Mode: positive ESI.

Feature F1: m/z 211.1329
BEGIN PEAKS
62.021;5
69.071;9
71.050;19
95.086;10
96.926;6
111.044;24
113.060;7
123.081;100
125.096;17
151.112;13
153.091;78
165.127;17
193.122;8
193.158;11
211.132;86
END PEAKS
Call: Composition C12H19O3+; not identified further. Retention time: 6.4 min.
Annotated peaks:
  69.071 = C5H9+
  71.050 = C4H7O+
  95.086 = C7H11+
  111.044 = C6H7O2+
  113.060 = C6H9O2+
  123.081 = C8H11O+
  125.096 = C8H13O+
  151.112 = C10H15O+
  153.091 = C9H13O2+
  193.122 = C12H17O2+
  211.132 = C12H19O3+ (precursor)

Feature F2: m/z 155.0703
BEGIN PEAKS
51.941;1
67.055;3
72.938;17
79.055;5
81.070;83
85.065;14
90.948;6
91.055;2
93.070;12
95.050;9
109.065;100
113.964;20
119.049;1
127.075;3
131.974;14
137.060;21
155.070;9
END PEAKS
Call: Ion C8H11O3+, likely [M+H]+ of C8H10O3; structure open. Retention time: 6.4 min.
Annotated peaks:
  79.055 = C6H7+
  81.070 = C6H9+
  85.065 = C5H9O+
  93.070 = C7H9+
  95.050 = C6H7O+
  109.065 = C7H9O+
  137.060 = C8H9O2+
  155.070 = C8H11O3+ (precursor)

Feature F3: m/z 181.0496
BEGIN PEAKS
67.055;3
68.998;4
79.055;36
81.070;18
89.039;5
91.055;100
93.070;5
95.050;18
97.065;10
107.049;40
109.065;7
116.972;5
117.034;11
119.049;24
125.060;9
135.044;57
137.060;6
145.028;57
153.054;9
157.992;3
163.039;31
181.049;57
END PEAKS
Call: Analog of Cantharidin (CC12C(=O)OC(=O)C1(C)C1CCC2O1); mass difference -16.0313, -CH4. Ion C9H9O4+, neutral C9H8O4. The link is tentative. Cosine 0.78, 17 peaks. Retention time: 6.4 min.
Annotated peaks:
  67.055 = C5H7+
  68.998 = C3HO2+
  79.055 = C6H7+
  81.070 = C6H9+
  89.039 = C7H5+
  91.055 = C7H7+
  93.070 = C7H9+
  95.050 = C6H7O+
  107.049 = C7H7O+
  109.065 = C7H9O+
  117.034 = C8H5O+
  125.060 = C7H9O2+
  135.044 = C8H7O2+
  137.060 = C8H9O2+
  153.054 = C8H9O3+
  163.039 = C9H7O3+
  181.049 = C9H9O4+ (precursor)

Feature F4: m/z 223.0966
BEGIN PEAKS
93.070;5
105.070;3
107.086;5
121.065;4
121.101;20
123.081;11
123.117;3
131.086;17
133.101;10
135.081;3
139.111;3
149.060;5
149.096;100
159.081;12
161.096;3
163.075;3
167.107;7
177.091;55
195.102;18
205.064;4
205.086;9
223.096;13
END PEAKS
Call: Ion C12H15O4+, likely [M+H]+ of C12H14O4; structure open. Retention time: 6.4 min.
Annotated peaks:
  93.070 = C7H9+
  107.086 = C8H11+
  121.065 = C8H9O+
  121.101 = C9H13+
  123.081 = C8H11O+
  131.086 = C10H11+
  133.101 = C10H13+
  149.060 = C9H9O2+
  149.096 = C10H13O+
  159.081 = C11H11O+
  167.107 = C10H15O2+
  177.091 = C11H13O2+
  195.102 = C11H15O3+
  205.086 = C12H13O3+
  223.096 = C12H15O4+ (precursor)

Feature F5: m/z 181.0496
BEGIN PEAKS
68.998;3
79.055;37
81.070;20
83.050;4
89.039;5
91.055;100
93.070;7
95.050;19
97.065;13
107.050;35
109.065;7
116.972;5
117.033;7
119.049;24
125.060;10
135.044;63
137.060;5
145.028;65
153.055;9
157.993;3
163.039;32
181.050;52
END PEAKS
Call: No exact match. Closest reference: Cantharidin, CC12C(=O)OC(=O)C1(C)C1CCC2O1 ([M+H]+ 197.0808), shifted by -16.0313 (-CH4). Ion C9H9O4+, neutral C9H8O4. The formula is firmer than the structure. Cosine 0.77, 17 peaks. Retention time: 6.5 min.
Annotated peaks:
  68.998 = C3HO2+
  79.055 = C6H7+
  81.070 = C6H9+
  83.050 = C5H7O+
  89.039 = C7H5+
  91.055 = C7H7+
  93.070 = C7H9+
  95.050 = C6H7O+
  107.050 = C7H7O+
  109.065 = C7H9O+
  117.033 = C8H5O+
  125.060 = C7H9O2+
  135.044 = C8H7O2+
  137.060 = C8H9O2+
  153.055 = C8H9O3+
  163.039 = C9H7O3+
  181.050 = C9H9O4+ (precursor)

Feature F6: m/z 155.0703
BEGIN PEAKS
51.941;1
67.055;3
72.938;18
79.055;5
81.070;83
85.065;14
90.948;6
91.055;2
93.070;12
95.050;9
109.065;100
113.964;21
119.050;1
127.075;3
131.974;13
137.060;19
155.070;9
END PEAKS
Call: Ion C8H11O3+, likely [M+H]+ of C8H10O3; structure open. Retention time: 6.5 min.
Annotated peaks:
  79.055 = C6H7+
  81.070 = C6H9+
  85.065 = C5H9O+
  93.070 = C7H9+
  95.050 = C6H7O+
  109.065 = C7H9O+
  137.060 = C8H9O2+
  155.070 = C8H11O3+ (precursor)

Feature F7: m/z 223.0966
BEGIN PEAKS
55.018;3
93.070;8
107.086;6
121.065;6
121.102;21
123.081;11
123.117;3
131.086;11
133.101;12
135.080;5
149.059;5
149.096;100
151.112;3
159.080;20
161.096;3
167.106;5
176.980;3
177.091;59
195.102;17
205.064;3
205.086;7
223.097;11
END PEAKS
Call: Ion C12H15O4+, likely [M+H]+ of C12H14O4; structure open. Retention time: 6.5 min.
Annotated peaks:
  93.070 = C7H9+
  107.086 = C8H11+
  121.065 = C8H9O+
  121.102 = C9H13+
  123.081 = C8H11O+
  131.086 = C10H11+
  133.101 = C10H13+
  149.059 = C9H9O2+
  149.096 = C10H13O+
  159.080 = C11H11O+
  167.106 = C10H15O2+
  177.091 = C11H13O2+
  195.102 = C11H15O3+
  205.086 = C12H13O3+
  223.097 = C12H15O4+ (precursor)

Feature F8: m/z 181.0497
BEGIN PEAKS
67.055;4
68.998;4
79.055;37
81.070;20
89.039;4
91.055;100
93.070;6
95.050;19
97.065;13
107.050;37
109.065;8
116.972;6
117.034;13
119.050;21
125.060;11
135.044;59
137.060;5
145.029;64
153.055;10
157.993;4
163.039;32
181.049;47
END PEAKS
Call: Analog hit: Cantharidin | CC12C(=O)OC(=O)C1(C)C1CCC2O1 | [M+H]+ | delta -16.0313 | -CH4. So [M+H]+ of C9H8O4. Treat the relationship as a lead only. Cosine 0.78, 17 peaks. Retention time: 6.6 min.
Annotated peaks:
  67.055 = C5H7+
  68.998 = C3HO2+
  79.055 = C6H7+
  81.070 = C6H9+
  89.039 = C7H5+
  91.055 = C7H7+
  93.070 = C7H9+
  95.050 = C6H7O+
  107.050 = C7H7O+
  109.065 = C7H9O+
  117.034 = C8H5O+
  125.060 = C7H9O2+
  135.044 = C8H7O2+
  137.060 = C8H9O2+
  153.055 = C8H9O3+
  163.039 = C9H7O3+
  181.049 = C9H9O4+ (precursor)

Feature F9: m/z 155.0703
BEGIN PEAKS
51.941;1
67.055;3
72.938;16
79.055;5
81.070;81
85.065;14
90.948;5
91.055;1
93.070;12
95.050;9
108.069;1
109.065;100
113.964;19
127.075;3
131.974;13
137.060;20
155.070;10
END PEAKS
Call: Ion C8H11O3+, likely [M+H]+ of C8H10O3; structure open. Retention time: 6.6 min.
Annotated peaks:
  79.055 = C6H7+
  81.070 = C6H9+
  85.065 = C5H9O+
  93.070 = C7H9+
  95.050 = C6H7O+
  109.065 = C7H9O+
  137.060 = C8H9O2+
  155.070 = C8H11O3+ (precursor)

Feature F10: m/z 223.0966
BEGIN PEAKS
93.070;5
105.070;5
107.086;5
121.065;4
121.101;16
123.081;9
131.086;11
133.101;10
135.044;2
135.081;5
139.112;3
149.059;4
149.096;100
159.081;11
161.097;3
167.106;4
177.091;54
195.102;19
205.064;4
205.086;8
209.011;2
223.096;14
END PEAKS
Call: Ion C12H15O4+, likely [M+H]+ of C12H14O4; structure open. Retention time: 6.6 min.
Annotated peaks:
  93.070 = C7H9+
  105.070 = C8H9+
  107.086 = C8H11+
  121.101 = C9H13+
  123.081 = C8H11O+
  131.086 = C10H11+
  133.101 = C10H13+
  135.081 = C9H11O+
  149.096 = C10H13O+
  159.081 = C11H11O+
  167.106 = C10H15O2+
  177.091 = C11H13O2+
  195.102 = C11H15O3+
  205.086 = C12H13O3+
  223.096 = C12H15O4+ (precursor)

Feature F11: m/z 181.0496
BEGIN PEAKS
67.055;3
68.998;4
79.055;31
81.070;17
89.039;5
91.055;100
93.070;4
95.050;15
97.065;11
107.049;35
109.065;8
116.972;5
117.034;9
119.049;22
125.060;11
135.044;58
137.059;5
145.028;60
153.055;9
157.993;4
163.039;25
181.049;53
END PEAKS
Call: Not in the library, but it fragments like Cantharidin (CC12C(=O)OC(=O)C1(C)C1CCC2O1) offset by -16.0313 = -CH4. Formula C9H8O4, [M+H]+. The link is tentative. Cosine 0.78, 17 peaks. Retention time: 6.7 min.
Annotated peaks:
  67.055 = C5H7+
  68.998 = C3HO2+
  79.055 = C6H7+
  81.070 = C6H9+
  89.039 = C7H5+
  91.055 = C7H7+
  93.070 = C7H9+
  95.050 = C6H7O+
  107.049 = C7H7O+
  109.065 = C7H9O+
  117.034 = C8H5O+
  125.060 = C7H9O2+
  135.044 = C8H7O2+
  137.059 = C8H9O2+
  153.055 = C8H9O3+
  163.039 = C9H7O3+
  181.049 = C9H9O4+ (precursor)

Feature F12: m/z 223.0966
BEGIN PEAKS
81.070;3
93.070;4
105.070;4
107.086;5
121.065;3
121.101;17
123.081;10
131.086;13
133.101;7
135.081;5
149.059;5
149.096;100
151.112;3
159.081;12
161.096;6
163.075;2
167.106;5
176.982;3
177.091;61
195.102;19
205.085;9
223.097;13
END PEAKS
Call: Ion C12H15O4+, likely [M+H]+ of C12H14O4; structure open. Retention time: 6.7 min.
Annotated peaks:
  93.070 = C7H9+
  105.070 = C8H9+
  107.086 = C8H11+
  121.101 = C9H13+
  123.081 = C8H11O+
  131.086 = C10H11+
  133.101 = C10H13+
  135.081 = C9H11O+
  149.059 = C9H9O2+
  149.096 = C10H13O+
  159.081 = C11H11O+
  161.096 = C11H13O+
  167.106 = C10H15O2+
  177.091 = C11H13O2+
  195.102 = C11H15O3+
  205.085 = C12H13O3+
  223.097 = C12H15O4+ (precursor)

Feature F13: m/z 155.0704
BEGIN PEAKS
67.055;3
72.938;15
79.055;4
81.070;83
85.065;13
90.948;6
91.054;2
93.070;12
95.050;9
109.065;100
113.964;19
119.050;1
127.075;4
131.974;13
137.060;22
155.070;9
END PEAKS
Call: Ion C8H11O3+, likely [M+H]+ of C8H10O3; structure open. Retention time: 6.7 min.
Annotated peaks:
  81.070 = C6H9+
  85.065 = C5H9O+
  93.070 = C7H9+
  95.050 = C6H7O+
  109.065 = C7H9O+
  137.060 = C8H9O2+
  155.070 = C8H11O3+ (precursor)

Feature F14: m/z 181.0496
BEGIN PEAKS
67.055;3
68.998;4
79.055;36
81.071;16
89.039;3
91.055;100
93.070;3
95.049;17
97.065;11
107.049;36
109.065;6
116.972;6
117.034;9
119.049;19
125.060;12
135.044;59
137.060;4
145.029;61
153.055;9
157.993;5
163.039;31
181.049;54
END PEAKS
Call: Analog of Cantharidin (CC12C(=O)OC(=O)C1(C)C1CCC2O1); mass difference -16.0313, -CH4. That gives C9H8O4 ([M+H]+). The formula is firmer than the structure. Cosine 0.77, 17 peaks. Retention time: 6.7 min.
Annotated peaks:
  67.055 = C5H7+
  68.998 = C3HO2+
  79.055 = C6H7+
  81.071 = C6H9+
  89.039 = C7H5+
  91.055 = C7H7+
  93.070 = C7H9+
  95.049 = C6H7O+
  107.049 = C7H7O+
  109.065 = C7H9O+
  117.034 = C8H5O+
  125.060 = C7H9O2+
  135.044 = C8H7O2+
  137.060 = C8H9O2+
  153.055 = C8H9O3+
  163.039 = C9H7O3+
  181.049 = C9H9O4+ (precursor)

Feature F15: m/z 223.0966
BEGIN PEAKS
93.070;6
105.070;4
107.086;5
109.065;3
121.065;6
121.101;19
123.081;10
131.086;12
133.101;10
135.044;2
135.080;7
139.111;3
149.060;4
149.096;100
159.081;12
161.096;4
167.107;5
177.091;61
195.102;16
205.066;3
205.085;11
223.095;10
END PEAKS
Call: Ion C12H15O4+, likely [M+H]+ of C12H14O4; structure open. Retention time: 6.8 min.
Annotated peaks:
  93.070 = C7H9+
  105.070 = C8H9+
  107.086 = C8H11+
  121.065 = C8H9O+
  121.101 = C9H13+
  123.081 = C8H11O+
  131.086 = C10H11+
  133.101 = C10H13+
  135.080 = C9H11O+
  149.060 = C9H9O2+
  149.096 = C10H13O+
  159.081 = C11H11O+
  167.107 = C10H15O2+
  177.091 = C11H13O2+
  195.102 = C11H15O3+
  223.095 = C12H15O4+ (precursor)

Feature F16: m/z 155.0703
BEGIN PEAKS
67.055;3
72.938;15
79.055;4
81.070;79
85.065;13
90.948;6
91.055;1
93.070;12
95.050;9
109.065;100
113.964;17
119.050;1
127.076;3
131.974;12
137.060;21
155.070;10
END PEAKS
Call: Ion C8H11O3+, likely [M+H]+ of C8H10O3; structure open. Retention time: 6.8 min.
Annotated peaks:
  79.055 = C6H7+
  81.070 = C6H9+
  85.065 = C5H9O+
  93.070 = C7H9+
  95.050 = C6H7O+
  109.065 = C7H9O+
  137.060 = C8H9O2+
  155.070 = C8H11O3+ (precursor)

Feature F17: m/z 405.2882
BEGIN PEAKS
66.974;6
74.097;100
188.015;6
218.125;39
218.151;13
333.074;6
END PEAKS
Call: Not annotated. Retention time: 6.8 min.

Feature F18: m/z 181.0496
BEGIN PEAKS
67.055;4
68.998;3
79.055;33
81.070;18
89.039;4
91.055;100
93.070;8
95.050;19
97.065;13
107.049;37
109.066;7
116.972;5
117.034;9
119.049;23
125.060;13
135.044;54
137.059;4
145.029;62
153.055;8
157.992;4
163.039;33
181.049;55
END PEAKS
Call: Level 3: related to the [M+H]+ ion of Cantharidin, CC12C(=O)OC(=O)C1(C)C1CCC2O1, with -CH4 (-16.0313 Da). Ion C9H9O4+, neutral C9H8O4. The scaffold is a hypothesis. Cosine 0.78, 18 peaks. Retention time: 6.8 min.
Annotated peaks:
  67.055 = C5H7+
  68.998 = C3HO2+
  79.055 = C6H7+
  81.070 = C6H9+
  89.039 = C7H5+
  91.055 = C7H7+
  93.070 = C7H9+
  95.050 = C6H7O+
  107.049 = C7H7O+
  109.066 = C7H9O+
  117.034 = C8H5O+
  125.060 = C7H9O2+
  135.044 = C8H7O2+
  137.059 = C8H9O2+
  153.055 = C8H9O3+
  163.039 = C9H7O3+
  181.049 = C9H9O4+ (precursor)

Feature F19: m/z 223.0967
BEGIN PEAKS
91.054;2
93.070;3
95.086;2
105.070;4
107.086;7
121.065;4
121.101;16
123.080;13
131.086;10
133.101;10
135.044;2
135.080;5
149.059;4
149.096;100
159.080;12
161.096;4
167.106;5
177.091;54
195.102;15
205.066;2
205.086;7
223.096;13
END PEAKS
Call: Ion C12H15O4+, likely [M+H]+ of C12H14O4; structure open. Retention time: 6.9 min.
Annotated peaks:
  105.070 = C8H9+
  107.086 = C8H11+
  121.101 = C9H13+
  123.080 = C8H11O+
  131.086 = C10H11+
  133.101 = C10H13+
  135.080 = C9H11O+
  149.096 = C10H13O+
  159.080 = C11H11O+
  161.096 = C11H13O+
  167.106 = C10H15O2+
  177.091 = C11H13O2+
  195.102 = C11H15O3+
  205.086 = C12H13O3+
  223.096 = C12H15O4+ (precursor)

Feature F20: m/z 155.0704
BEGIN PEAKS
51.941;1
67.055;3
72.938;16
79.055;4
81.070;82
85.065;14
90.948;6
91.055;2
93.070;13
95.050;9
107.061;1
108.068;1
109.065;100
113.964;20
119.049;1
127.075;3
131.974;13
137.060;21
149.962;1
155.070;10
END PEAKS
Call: Ion C8H11O3+, likely [M+H]+ of C8H10O3; structure open. Retention time: 6.9 min.
Annotated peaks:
  79.055 = C6H7+
  81.070 = C6H9+
  85.065 = C5H9O+
  93.070 = C7H9+
  95.050 = C6H7O+
  109.065 = C7H9O+
  137.060 = C8H9O2+
  155.070 = C8H11O3+ (precursor)

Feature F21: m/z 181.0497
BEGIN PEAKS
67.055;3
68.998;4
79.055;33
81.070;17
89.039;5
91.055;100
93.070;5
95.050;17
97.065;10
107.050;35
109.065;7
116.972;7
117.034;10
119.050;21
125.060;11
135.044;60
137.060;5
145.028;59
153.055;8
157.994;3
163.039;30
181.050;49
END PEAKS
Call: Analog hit: Cantharidin | CC12C(=O)OC(=O)C1(C)C1CCC2O1 | [M+H]+ | delta -16.0313 | -CH4. That gives C9H8O4 ([M+H]+). The formula is firmer than the structure. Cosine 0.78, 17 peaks. Retention time: 6.9 min.
Annotated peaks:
  67.055 = C5H7+
  68.998 = C3HO2+
  79.055 = C6H7+
  81.070 = C6H9+
  89.039 = C7H5+
  91.055 = C7H7+
  93.070 = C7H9+
  95.050 = C6H7O+
  107.050 = C7H7O+
  109.065 = C7H9O+
  117.034 = C8H5O+
  125.060 = C7H9O2+
  135.044 = C8H7O2+
  137.060 = C8H9O2+
  153.055 = C8H9O3+
  163.039 = C9H7O3+
  181.050 = C9H9O4+ (precursor)

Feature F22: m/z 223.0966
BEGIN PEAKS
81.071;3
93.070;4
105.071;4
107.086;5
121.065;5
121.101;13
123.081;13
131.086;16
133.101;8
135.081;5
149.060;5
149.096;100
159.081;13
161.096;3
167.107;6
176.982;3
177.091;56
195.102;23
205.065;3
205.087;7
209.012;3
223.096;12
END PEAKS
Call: Ion C12H15O4+, likely [M+H]+ of C12H14O4; structure open. Retention time: 7.0 min.
Annotated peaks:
  93.070 = C7H9+
  107.086 = C8H11+
  121.065 = C8H9O+
  121.101 = C9H13+
  123.081 = C8H11O+
  131.086 = C10H11+
  133.101 = C10H13+
  135.081 = C9H11O+
  149.060 = C9H9O2+
  149.096 = C10H13O+
  159.081 = C11H11O+
  167.107 = C10H15O2+
  177.091 = C11H13O2+
  195.102 = C11H15O3+
  205.087 = C12H13O3+
  223.096 = C12H15O4+ (precursor)

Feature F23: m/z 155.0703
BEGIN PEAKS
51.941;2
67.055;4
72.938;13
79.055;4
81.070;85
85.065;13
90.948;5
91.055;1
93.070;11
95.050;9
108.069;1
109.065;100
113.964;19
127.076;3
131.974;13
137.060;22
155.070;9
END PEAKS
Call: Ion C8H11O3+, likely [M+H]+ of C8H10O3; structure open. Retention time: 7.0 min.
Annotated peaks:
  79.055 = C6H7+
  81.070 = C6H9+
  85.065 = C5H9O+
  93.070 = C7H9+
  95.050 = C6H7O+
  109.065 = C7H9O+
  137.060 = C8H9O2+
  155.070 = C8H11O3+ (precursor)

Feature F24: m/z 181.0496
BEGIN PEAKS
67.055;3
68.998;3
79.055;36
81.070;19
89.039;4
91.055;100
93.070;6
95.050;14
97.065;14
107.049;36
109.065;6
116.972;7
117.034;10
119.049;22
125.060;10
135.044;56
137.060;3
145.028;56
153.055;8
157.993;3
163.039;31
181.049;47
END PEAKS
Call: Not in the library, but it fragments like Cantharidin (CC12C(=O)OC(=O)C1(C)C1CCC2O1) offset by -16.0313 = -CH4. Ion C9H9O4+, neutral C9H8O4. The formula is firmer than the structure. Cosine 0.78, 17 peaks. Retention time: 7.0 min.
Annotated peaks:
  67.055 = C5H7+
  68.998 = C3HO2+
  79.055 = C6H7+
  81.070 = C6H9+
  89.039 = C7H5+
  91.055 = C7H7+
  93.070 = C7H9+
  95.050 = C6H7O+
  107.049 = C7H7O+
  109.065 = C7H9O+
  117.034 = C8H5O+
  125.060 = C7H9O2+
  135.044 = C8H7O2+
  137.060 = C8H9O2+
  153.055 = C8H9O3+
  163.039 = C9H7O3+
  181.049 = C9H9O4+ (precursor)

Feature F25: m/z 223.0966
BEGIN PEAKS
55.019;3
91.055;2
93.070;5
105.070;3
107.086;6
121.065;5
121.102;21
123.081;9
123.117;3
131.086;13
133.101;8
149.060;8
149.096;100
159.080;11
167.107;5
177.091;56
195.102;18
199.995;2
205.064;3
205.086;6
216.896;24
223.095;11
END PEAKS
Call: Ion C12H15O4+, likely [M+H]+ of C12H14O4; structure open. Retention time: 7.1 min.
Annotated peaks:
  93.070 = C7H9+
  107.086 = C8H11+
  121.065 = C8H9O+
  121.102 = C9H13+
  123.081 = C8H11O+
  131.086 = C10H11+
  133.101 = C10H13+
  149.060 = C9H9O2+
  149.096 = C10H13O+
  159.080 = C11H11O+
  167.107 = C10H15O2+
  177.091 = C11H13O2+
  195.102 = C11H15O3+
  205.086 = C12H13O3+
  223.095 = C12H15O4+ (precursor)

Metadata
Acquired on: Q Exactive
Sample metadata: method: LC-MS/MS positive mode, Q Exactive; run type: blank
Study: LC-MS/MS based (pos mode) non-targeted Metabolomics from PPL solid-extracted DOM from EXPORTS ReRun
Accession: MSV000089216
